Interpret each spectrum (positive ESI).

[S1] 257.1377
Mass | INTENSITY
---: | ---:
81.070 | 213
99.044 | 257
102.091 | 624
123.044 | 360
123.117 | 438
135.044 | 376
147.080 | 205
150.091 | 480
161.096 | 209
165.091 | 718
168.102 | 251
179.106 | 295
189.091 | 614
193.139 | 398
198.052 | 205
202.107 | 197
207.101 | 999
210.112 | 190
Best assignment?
C13H21O5+; most likely C13H20O5 as [M+H]+. No structure assigned. Observed at 2.8 min.

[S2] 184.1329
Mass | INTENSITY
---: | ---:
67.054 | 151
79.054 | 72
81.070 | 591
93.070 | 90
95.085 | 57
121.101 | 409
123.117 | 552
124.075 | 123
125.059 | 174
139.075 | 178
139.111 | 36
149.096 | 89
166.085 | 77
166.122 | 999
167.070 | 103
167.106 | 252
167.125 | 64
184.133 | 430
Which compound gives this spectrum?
Peaks explained: 166.122 C10H16NO+, 123.117 C9H15+, 81.070 C6H9+. The ion is C10H18NO2+. Observed at 2.7 min.

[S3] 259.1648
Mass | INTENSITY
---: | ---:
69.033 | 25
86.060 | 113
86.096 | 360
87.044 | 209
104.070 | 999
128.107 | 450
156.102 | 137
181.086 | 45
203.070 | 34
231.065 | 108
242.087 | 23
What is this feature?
Main product ions: 128.107 C7H14NO+, 104.070 C4H10NO2+. C12H23N2O4+; most likely C12H22N2O4 as [M+H]+. No structure assigned. Observed at 2.6 min.

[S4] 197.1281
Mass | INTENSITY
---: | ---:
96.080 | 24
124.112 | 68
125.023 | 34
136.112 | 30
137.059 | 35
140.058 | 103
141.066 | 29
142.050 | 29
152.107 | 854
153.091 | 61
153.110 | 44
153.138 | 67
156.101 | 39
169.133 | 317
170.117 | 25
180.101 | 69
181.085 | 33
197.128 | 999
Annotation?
Main product ions: 180.101 C10H14NO2+, 169.133 C9H17N2O+, 152.107 C9H14NO+. The ion is C10H17N2O2+. Observed at 2.8 min.

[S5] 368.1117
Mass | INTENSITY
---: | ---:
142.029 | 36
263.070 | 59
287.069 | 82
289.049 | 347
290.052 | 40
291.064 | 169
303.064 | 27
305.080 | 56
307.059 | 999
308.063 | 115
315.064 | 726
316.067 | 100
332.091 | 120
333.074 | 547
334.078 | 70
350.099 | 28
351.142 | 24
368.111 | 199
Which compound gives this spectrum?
Assigned ions: 333.074 C20H13O5+, 315.064 C20H11O4+, 307.059 C18H11O5+, 291.064 C18H11O4+. C20H18NO6+; most likely C20H17NO6 as [M+H]+. No structure assigned. Class: Naphthacenes. Observed at 2.7 min.
Chance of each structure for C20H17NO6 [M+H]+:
- 9% CC(O)C1(N)CC(=O)c2c(O)c3c(c(O)c2C1)C(=O)c1ccccc1C3=O (in silico)
- 5% CC(=O)C1Cc2c(O)c3c(c(O)c2C(N)(O)C1)C(=O)c1ccccc1C3=O
- 5% NCC(=O)C1Cc2c(O)c3c(c(O)c2C(O)C1)C(=O)c1ccccc1C3=O
- 81% something else

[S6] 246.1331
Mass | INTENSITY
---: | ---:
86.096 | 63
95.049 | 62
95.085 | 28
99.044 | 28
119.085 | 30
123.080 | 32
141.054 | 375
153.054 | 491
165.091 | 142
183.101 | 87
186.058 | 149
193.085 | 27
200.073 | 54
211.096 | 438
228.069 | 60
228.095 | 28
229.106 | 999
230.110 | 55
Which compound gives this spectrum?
Peaks explained: 229.106 C11H17O5+, 211.096 C11H15O4+, 183.101 C10H15O3+, 165.091 C10H13O2+, 153.054 C8H9O3+, 141.054 C7H9O3+. C11H20NO5+; most likely C11H16O5 as [M+NH4]+. No structure assigned. Observed at 2.7 min.

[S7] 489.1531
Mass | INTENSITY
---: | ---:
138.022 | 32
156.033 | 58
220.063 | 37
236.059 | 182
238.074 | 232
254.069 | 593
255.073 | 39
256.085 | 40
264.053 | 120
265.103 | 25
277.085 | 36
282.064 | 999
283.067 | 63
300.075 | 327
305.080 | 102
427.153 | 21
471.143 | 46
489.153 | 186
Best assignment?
No confident match or formula. Observed at 2.8 min.

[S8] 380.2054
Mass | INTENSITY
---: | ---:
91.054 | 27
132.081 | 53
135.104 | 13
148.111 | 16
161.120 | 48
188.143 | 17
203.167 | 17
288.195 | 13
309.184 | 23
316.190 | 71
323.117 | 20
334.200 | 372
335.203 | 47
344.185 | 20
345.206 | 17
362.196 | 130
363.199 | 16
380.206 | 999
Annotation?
C20H30NO6+; most likely C20H29NO6 as [M+H]+. No structure assigned. Observed at 2.6 min.

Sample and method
Sample origin: Alternaria
Acquired on: Q Exactive
Study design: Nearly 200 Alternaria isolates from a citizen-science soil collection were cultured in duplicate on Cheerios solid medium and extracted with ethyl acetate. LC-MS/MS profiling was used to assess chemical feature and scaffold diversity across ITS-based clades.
Time: 3 weeks
Method: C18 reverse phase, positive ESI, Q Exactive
Material: fungal culture extract
Extract: ethyl acetate
Title: Chemical and Genetic Fungal Diversity
Tags: LCMS, ALTERNARIA
Repository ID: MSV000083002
